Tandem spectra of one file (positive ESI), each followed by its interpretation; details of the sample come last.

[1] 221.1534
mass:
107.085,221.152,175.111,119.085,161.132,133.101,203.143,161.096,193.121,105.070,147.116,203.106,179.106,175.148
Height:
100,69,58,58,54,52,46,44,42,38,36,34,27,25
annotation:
C8H11+,C14H21O2+ (precursor),C12H15O+ (C2H6O lost),C9H11+,C12H17+ (C2H4O2 lost),-,C14H19O+ (H2O lost),C11H13O+ (C3H8O lost),C12H17O2+ (C2H4 lost),C8H9+,C11H15+ (C3H6O2 lost),-,C11H15O2+ (C3H6 lost),C13H19+ (CH2O2 lost)
Identity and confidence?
The ion is C14H21O2+. (p = 1.00). It comes off at 356 s.

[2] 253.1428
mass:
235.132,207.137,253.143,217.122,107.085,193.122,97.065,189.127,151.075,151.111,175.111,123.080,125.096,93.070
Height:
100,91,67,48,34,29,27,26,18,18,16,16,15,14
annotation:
C14H19O3+ (H2O lost),C13H19O2+ (CH2O2 lost),C14H21O4+ (precursor),C14H17O2+ (2 H2O lost),C8H11+,C12H17O2+ (C2H4O2 lost),C6H9O+,C13H17O+ (CH2O2 + H2O lost),C9H11O2+,C10H15O+,C12H15O+ (C2H6O3 lost),C8H11O+,C8H13O+,C7H9+
Annotation?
Likely formula C14H20O4 ([M+H]+, ion C14H21O4+). (p = 0.97). It comes off at 357 s.

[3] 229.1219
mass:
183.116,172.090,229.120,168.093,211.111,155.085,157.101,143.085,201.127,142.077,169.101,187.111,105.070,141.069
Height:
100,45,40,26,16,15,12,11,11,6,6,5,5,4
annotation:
C14H15+ (CH2O2 lost),-,C15H17O2+ (precursor),C13H12+•,C15H15O+ (H2O lost),C12H11+ (C3H6O2 lost),C12H13+ (C3H4O2 lost),C11H11+ (C4H6O2 lost),C14H17O+ (CO lost),-,C13H13+ (C2H4O2 lost),C13H15O+ (C2H2O lost),C8H9+,C11H9+ (C4H8O2 lost)
What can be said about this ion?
The ion is C15H17O2+. (p = 1.00). It comes off at 361 s.

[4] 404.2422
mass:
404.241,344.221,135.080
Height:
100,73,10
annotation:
C23H34NO5+ (precursor),C21H30NO3+ (C2H4O2 lost),C9H11O+
What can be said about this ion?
Likely formula C23H33NO5 ([M+H]+, ion C23H34NO5+). (p = 0.94). It comes off at 361 s.

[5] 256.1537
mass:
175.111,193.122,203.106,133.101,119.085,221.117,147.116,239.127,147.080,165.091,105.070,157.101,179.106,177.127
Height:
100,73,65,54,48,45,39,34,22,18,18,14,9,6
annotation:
C12H15O+ (CH7NO3 lost),C12H17O2+ (CH5NO2 lost),C13H15O2+ (2 H2O + NH3 lost),-,C9H11+,C13H17O3+ (H2O + NH3 lost),C11H15+,C13H19O4+ (NH3 lost),C10H11O+,-,C8H9+,C12H13+ (CH9NO4 lost),-,C12H17O+ (CH5NO3 lost)
Annotation?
Level 3: related to the [M+NH4]+ ion of Ambrosic acid, C=C(C(=O)O)C1CC2(C)C(=O)CCC23OC1CC3C, with -C2H2 (-26.0157 Da). Ion C13H22NO4+, neutral C13H18O4. Suggests C2H2 fewer. Treat the relationship as a lead only. It comes off at 361 s.

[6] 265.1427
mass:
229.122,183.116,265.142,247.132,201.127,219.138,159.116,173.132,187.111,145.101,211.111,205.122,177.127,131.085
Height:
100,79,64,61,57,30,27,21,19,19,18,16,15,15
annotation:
C15H17O2+ (2 H2O lost),C14H15+ (CH6O4 lost),C15H21O4+ (precursor),C15H19O3+ (H2O lost),C14H17O+ (CH2O2 + H2O lost),C14H19O2+ (CH2O2 lost),C12H15+,C13H17+ (C2H4O4 lost),C13H15O+ (C2H6O3 lost),-,C15H15O+ (3 H2O lost),C13H17O2+ (C2H4O2 lost),C12H17O+ (C3H4O3 lost),C10H11+
Identity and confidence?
The ion is C15H21O4+. Likely class: Prenol lipids. (p = 1.00). It comes off at 362 s.

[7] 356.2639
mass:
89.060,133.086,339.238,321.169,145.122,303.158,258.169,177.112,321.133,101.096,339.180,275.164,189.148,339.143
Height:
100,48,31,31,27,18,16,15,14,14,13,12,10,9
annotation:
C4H9O2+,-,C16H35O7+ (NH3 lost),-,C8H17O2+,-,C13H24NO4+ (C3H14O3 lost),C8H17O4+,-,C6H13O+,-,-,C10H21O3+,-
Best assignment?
Likely formula C16H34O7 ([M+NH4]+, ion C16H38NO7+). Likely class: Organooxygen compounds. (p = 0.96). It comes off at 363 s.
Possible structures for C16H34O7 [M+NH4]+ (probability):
41% CCCCOCCOCCOCCOCCOCCOCCO
7% CC(C)COCCOCCOCCOCCOCCOCCO
52% other

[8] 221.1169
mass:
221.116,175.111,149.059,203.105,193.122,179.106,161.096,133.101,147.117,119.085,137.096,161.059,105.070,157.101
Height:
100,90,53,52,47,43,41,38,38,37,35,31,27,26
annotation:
C13H17O3+ (precursor),C12H15O+ (CH2O2 lost),C9H9O2+ (C4H8O lost),-,C12H17O2+ (CO lost),C11H15O2+ (C2H2O lost),C11H13O+ (C2H4O2 lost),-,C11H15+ (C2H2O3 lost),C9H11+,C9H13O+ (C4H4O2 lost),C10H9O2+ (C3H8O lost),C8H9+,C12H13+ (CH2O2 + H2O lost)
Annotation?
The ion is C13H17O3+. (p = 1.00) May be an in-source fragment of scan 5. It comes off at 363 s.

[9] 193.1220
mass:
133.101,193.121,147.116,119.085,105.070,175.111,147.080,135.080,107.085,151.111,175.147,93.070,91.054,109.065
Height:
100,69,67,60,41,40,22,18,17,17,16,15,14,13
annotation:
-,C12H17O2+ (precursor),C11H15+ (CH2O2 lost),C9H11+ (C3H6O2 lost),C8H9+ (C4H8O2 lost),C12H15O+ (H2O lost),C10H11O+ (C2H6O lost),C9H11O+ (C3H6O lost),C8H11+ (C4H6O2 lost),C10H15O+ (C2H2O lost),-,C7H9+,C7H7+,C7H9O+ (C5H8O lost)
Annotation?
The ion is C12H17O2+. (p = 1.00) Possibly an in-source product of scan 5. It comes off at 364 s.

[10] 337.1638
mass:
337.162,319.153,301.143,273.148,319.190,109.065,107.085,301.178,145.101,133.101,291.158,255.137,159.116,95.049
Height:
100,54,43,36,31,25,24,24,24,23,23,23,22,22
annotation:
C18H25O6+ (precursor),C18H23O5+ (H2O lost),C18H21O4+ (2 H2O lost),C17H21O3+ (CH2O2 + H2O lost),-,C7H9O+,C8H11+,-,-,-,C17H23O4+ (CH2O2 lost),C17H19O2+ (CH6O4 lost),C12H15+,C6H7O+
Identity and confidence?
Likely formula C18H24O6 ([M+H]+, ion C18H25O6+). (p = 0.97). It comes off at 364 s.

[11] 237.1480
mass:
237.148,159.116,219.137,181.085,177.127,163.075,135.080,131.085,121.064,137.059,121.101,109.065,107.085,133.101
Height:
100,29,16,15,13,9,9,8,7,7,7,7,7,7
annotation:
C14H21O3+ (precursor),C12H15+ (C2H6O3 lost),C14H19O2+ (H2O lost),-,C12H17O+ (C2H4O2 lost),C10H11O2+ (C4H10O lost),C9H11O+,C10H11+,C8H9O+,C8H9O2+,-,C7H9O+,C8H11+,-
Best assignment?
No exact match. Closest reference: parthenolide, C=C1C(=O)OC2C1CCC(C)=CCCC1(C)OC21 ([M+H]+ 249.1485), shifted by -12.0000 (-C). So [M+H]+ of C14H20O3. The scaffold is a hypothesis. It comes off at 364 s.

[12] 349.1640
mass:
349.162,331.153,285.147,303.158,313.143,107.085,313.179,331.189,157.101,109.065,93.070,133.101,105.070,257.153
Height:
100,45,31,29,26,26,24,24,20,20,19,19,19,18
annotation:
C19H25O6+ (precursor),C19H23O5+ (H2O lost),C18H21O3+ (CH2O2 + H2O lost),C18H23O4+ (CH2O2 lost),C19H21O4+ (2 H2O lost),C8H11+,-,-,C12H13+,C7H9O+,C7H9+,-,C8H9+,C17H21O2+ (C2H4O4 lost)
Annotation?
The ion is C19H25O6+. (p = 1.00). It comes off at 365 s.

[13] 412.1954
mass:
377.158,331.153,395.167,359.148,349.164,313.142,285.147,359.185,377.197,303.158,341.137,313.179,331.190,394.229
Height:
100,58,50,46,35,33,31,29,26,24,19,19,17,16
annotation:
C20H25O7+ (H2O + NH3 lost),C19H23O5+ (CH7NO3 lost),-,C20H23O6+ (2 H2O + NH3 lost),C19H25O6+ (CH5NO2 lost),C19H21O4+ (CH9NO4 lost),C18H21O3+,-,-,C18H23O4+,C20H21O5+ (H9NO3 lost),-,-,-
What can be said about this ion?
Likely formula C20H26O8 ([M+NH4]+, ion C20H30NO8+). (p = 0.96). It comes off at 366 s.

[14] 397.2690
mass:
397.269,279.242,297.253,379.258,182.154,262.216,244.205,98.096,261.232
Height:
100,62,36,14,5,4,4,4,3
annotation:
C21H37N2O5+ (precursor),C17H31N2O+,C17H33N2O2+,C21H35N2O4+ (H2O lost),C11H20NO+,C17H28NO+,C17H26N+,C6H12N+,C17H29N2+
Best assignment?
Likely formula C21H36N2O5 ([M+H]+, ion C21H37N2O5+). (p = 0.86). It comes off at 367 s.

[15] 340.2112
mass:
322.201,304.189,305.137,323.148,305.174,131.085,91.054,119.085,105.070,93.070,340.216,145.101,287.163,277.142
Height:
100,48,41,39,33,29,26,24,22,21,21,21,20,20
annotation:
C18H28NO4+ (H2O lost),C18H26NO3+ (2 H2O lost),-,-,C18H25O4+ (H2O + NH3 lost),C10H11+,C7H7+,C9H11+,C8H9+,C7H9+,-,-,C18H23O3+ (2 H2O + NH3 lost),C16H21O4+ (C2H9NO lost)
Annotation?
The ion is C18H30NO5+. (p = 0.99). It comes off at 371 s.

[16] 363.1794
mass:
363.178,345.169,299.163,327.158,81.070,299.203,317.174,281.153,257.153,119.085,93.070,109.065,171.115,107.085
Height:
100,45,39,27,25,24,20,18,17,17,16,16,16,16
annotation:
C20H27O6+ (precursor),C20H25O5+ (H2O lost),C19H23O3+ (CH2O2 + H2O lost),C20H23O4+ (2 H2O lost),C6H9+,-,C19H25O4+ (CH2O2 lost),C19H21O2+ (CH6O4 lost),C17H21O2+,C9H11+,C7H9+,C7H9O+,C13H15+,C8H11+
Identity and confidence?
The ion is C20H27O6+. (p = 1.00). It comes off at 371 s.

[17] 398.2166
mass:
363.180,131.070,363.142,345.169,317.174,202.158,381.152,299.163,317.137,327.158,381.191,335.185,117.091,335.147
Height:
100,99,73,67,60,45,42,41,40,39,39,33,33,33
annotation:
C20H27O6+ (H2O + NH3 lost),C6H11O3+,-,C20H25O5+ (2 H2O + NH3 lost),C19H25O4+ (CH7NO3 lost),C14H20N+,-,C19H23O3+ (CH9NO4 lost),C18H21O5+ (C2H11NO2 lost),C20H23O4+ (H9NO3 lost),C20H29O7+ (NH3 lost),C19H27O5+ (CH5NO2 lost),C6H13O2+,C18H23O6+ (C2H9NO lost)
What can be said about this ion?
The ion is C20H32NO7+. (p = 0.99). It comes off at 373 s.

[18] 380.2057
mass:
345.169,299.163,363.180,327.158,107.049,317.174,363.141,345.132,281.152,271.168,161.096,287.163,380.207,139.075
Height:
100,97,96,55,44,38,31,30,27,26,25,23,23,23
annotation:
C20H25O5+ (H2O + NH3 lost),C19H23O3+ (CH7NO3 lost),C20H27O6+ (NH3 lost),C20H23O4+ (2 H2O + NH3 lost),C7H7O+,C19H25O4+ (CH5NO2 lost),-,-,C19H21O2+ (CH9NO4 lost),C18H23O2+,C11H13O+,C18H23O3+ (C2H7NO3 lost),C20H30NO6+ (precursor),C8H11O2+
What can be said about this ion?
Likely formula C20H26O6 ([M+NH4]+, ion C20H30NO6+). Likely class: Prenol lipids. (p = 0.97). It comes off at 375 s.

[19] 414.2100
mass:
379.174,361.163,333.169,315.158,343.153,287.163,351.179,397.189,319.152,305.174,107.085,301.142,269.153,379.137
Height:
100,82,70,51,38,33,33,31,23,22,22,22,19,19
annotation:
C20H27O7+ (H2O + NH3 lost),C20H25O6+ (2 H2O + NH3 lost),C19H25O5+ (CH7NO3 lost),C19H23O4+ (CH9NO4 lost),C20H23O5+ (H9NO3 lost),C18H23O3+,C19H27O6+ (CH5NO2 lost),-,C18H23O5+ (C2H9NO3 lost),C18H25O4+,C8H11+,C18H21O4+,C18H21O2+,-
Best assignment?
Likely formula C20H28O8 ([M+NH4]+, ion C20H32NO8+). (p = 0.97). It comes off at 375 s.

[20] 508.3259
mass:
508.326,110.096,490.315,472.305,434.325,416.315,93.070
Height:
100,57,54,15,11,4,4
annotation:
C28H46NO7+ (precursor),C7H12N+,C28H44NO6+ (H2O lost),C28H42NO5+ (2 H2O lost),C26H44NO4+ (C2H2O3 lost),C26H42NO3+ (C2H4O4 lost),C7H9+
Annotation?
The ion is C28H46NO7+. (p = 1.00). It comes off at 376 s.

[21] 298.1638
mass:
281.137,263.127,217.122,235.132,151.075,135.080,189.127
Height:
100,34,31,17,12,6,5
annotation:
C15H21O5+ (NH3 lost),C15H19O4+ (H2O + NH3 lost),C14H17O2+ (CH7NO3 lost),C14H19O3+ (CH5NO2 lost),-,C9H11O+,C13H17O+
What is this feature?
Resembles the [M+NH4]+ spectrum of Ambrosic acid (C=C(C(=O)O)C1CC2(C)C(=O)CCC23OC1CC3C, m/z 282.1700); the precursor differs by +O. Likely C15H20O5, observed as [M+NH4]+. The link is tentative. It comes off at 377 s.

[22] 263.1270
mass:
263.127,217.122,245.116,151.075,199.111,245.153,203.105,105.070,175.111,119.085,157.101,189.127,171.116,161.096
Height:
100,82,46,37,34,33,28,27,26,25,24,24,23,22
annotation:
C15H19O4+ (precursor),C14H17O2+ (CH2O2 lost),C15H17O3+ (H2O lost),C9H11O2+,C14H15O+ (CH2O2 + H2O lost),-,C13H15O2+ (C2H4O2 lost),C8H9+,C12H15O+ (C3H4O3 lost),C9H11+,C12H13+,C13H17O+ (C2H2O3 lost),C13H15+ (C2H4O4 lost),C11H13O+
Which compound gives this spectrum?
The ion is C15H19O4+. (p = 1.00). It comes off at 377 s.

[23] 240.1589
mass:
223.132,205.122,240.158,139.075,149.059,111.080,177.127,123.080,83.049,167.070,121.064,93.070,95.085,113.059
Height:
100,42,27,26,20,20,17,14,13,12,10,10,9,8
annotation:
C13H19O3+ (NH3 lost),C13H17O2+ (H2O + NH3 lost),C13H22NO3+ (precursor),C8H11O2+,-,C7H11O+,C12H17O+ (CH5NO2 lost),C8H11O+,C5H7O+,C9H11O3+ (C4H11N lost),C8H9O+,C7H9+,C7H11+,C6H9O2+
Identity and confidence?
The ion is C13H22NO3+. (p = 1.00). It comes off at 378 s.

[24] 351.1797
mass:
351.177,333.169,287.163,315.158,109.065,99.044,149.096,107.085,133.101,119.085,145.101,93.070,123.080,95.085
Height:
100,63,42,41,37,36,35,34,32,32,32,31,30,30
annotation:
C19H27O6+ (precursor),C19H25O5+ (H2O lost),C18H23O3+ (CH2O2 + H2O lost),C19H23O4+ (2 H2O lost),C7H9O+,C5H7O2+,C10H13O+,C8H11+,-,C9H11+,-,C7H9+,C8H11O+,C7H11+
What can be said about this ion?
Likely formula C19H26O6 ([M+H]+, ion C19H27O6+). (p = 0.86). It comes off at 381 s.

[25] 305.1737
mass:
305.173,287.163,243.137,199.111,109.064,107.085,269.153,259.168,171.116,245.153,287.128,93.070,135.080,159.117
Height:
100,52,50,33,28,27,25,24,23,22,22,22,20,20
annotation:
C18H25O4+ (precursor),C18H23O3+ (H2O lost),C16H19O2+ (C2H6O2 lost),C14H15O+,C7H9O+,C8H11+,C18H21O2+ (2 H2O lost),C17H23O2+ (CH2O2 lost),C13H15+,C16H21O2+ (C2H4O2 lost),-,C7H9+,C9H11O+,C12H15+
What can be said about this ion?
The ion is C18H25O4+. (p = 1.00). It comes off at 381 s.

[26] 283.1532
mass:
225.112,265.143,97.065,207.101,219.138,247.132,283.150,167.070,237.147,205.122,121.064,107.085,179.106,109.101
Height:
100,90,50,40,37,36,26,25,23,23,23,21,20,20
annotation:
C12H17O4+ (C3H6O lost),C15H21O4+ (H2O lost),C6H9O+,C12H15O3+ (C3H8O2 lost),C14H19O2+ (CH2O2 + H2O lost),C15H19O3+ (2 H2O lost),C15H23O5+ (precursor),C9H11O3+,C14H21O3+ (CH2O2 lost),C13H17O2+ (C2H6O3 lost),C8H9O+,C8H11+,C11H15O2+,C8H13+
Which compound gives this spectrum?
Likely formula C15H22O5 ([M+H]+, ion C15H23O5+). (p = 0.95). It comes off at 382 s.

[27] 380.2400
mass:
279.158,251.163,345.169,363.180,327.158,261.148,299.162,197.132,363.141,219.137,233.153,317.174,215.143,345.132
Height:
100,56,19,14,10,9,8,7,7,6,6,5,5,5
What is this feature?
Unknown. It comes off at 383 s.

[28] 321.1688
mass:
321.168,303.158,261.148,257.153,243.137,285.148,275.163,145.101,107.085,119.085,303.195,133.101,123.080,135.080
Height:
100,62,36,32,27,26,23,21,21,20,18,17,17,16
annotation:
C18H25O5+ (precursor),C18H23O4+ (H2O lost),C16H21O3+ (C2H4O2 lost),C17H21O2+ (CH2O2 + H2O lost),C16H19O2+ (C2H6O3 lost),C18H21O3+ (2 H2O lost),C17H23O3+ (CH2O2 lost),-,C8H11+,C9H11+,-,-,C8H11O+,C9H11O+
What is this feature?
The ion is C18H25O5+. (p = 1.00). It comes off at 383 s.

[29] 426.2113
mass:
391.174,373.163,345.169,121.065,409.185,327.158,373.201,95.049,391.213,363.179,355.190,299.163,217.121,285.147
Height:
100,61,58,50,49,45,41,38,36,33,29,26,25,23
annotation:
C21H27O7+ (H2O + NH3 lost),C21H25O6+ (2 H2O + NH3 lost),C20H25O5+ (CH7NO3 lost),C8H9O+,C21H29O8+ (NH3 lost),C20H23O4+ (CH9NO4 lost),-,C6H7O+,-,C20H27O6+ (CH5NO2 lost),-,C19H23O3+,C14H17O2+,C18H21O3+
Identity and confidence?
Likely formula C21H28O8 ([M+NH4]+, ion C21H32NO8+). (p = 0.97). It comes off at 385 s.

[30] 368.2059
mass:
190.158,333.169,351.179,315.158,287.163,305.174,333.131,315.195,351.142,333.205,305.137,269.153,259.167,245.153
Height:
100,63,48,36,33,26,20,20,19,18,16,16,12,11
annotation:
C13H20N+,C19H25O5+ (H2O + NH3 lost),C19H27O6+ (NH3 lost),C19H23O4+ (2 H2O + NH3 lost),C18H23O3+ (CH7NO3 lost),C18H25O4+ (CH5NO2 lost),-,-,-,-,C17H21O5+ (C2H9NO lost),C18H21O2+ (CH9NO4 lost),-,C16H21O2+
Annotation?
The ion is C19H30NO6+. (p = 1.00). It comes off at 390 s.

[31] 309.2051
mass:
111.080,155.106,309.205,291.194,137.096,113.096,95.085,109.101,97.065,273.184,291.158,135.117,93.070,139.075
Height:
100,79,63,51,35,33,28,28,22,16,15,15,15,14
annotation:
C7H11O+,C9H15O2+,C18H29O4+ (precursor),C18H27O3+ (H2O lost),C9H13O+,C7H13O+,C7H11+,C8H13+,C6H9O+,C18H25O2+ (2 H2O lost),-,C10H15+,C7H9+,C8H11O2+
What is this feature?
The ion is C18H29O4+. (p = 0.99). It comes off at 391 s.

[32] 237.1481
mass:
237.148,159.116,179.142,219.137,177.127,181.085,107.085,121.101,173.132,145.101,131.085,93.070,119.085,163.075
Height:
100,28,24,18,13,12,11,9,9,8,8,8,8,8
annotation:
C14H21O3+ (precursor),C12H15+ (C2H6O3 lost),C12H19O+ (C2H2O2 lost),C14H19O2+ (H2O lost),C12H17O+ (C2H4O2 lost),C10H13O3+ (C4H8 lost),C8H11+,-,C13H17+ (CH2O2 + H2O lost),-,C10H11+,C7H9+,C9H11+,C10H11O2+ (C4H10O lost)
Best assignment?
The ion is C14H21O3+. (p = 1.00). It comes off at 392 s.

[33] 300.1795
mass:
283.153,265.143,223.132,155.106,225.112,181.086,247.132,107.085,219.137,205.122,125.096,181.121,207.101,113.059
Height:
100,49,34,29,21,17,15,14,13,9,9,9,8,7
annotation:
C15H23O5+ (NH3 lost),C15H21O4+ (H2O + NH3 lost),C13H19O3+ (C2H7NO2 lost),C9H15O2+,C12H17O4+ (C3H9NO lost),C10H13O3+,C15H19O3+ (2 H2O + NH3 lost),C8H11+,C14H19O2+ (CH7NO3 lost),C13H17O2+ (C2H9NO3 lost),C8H13O+,C11H17O2+,C12H15O3+ (C3H11NO2 lost),C6H9O2+
Best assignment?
Likely formula C15H22O5 ([M+NH4]+, ion C15H26NO5+). (p = 0.98). It comes off at 392 s.
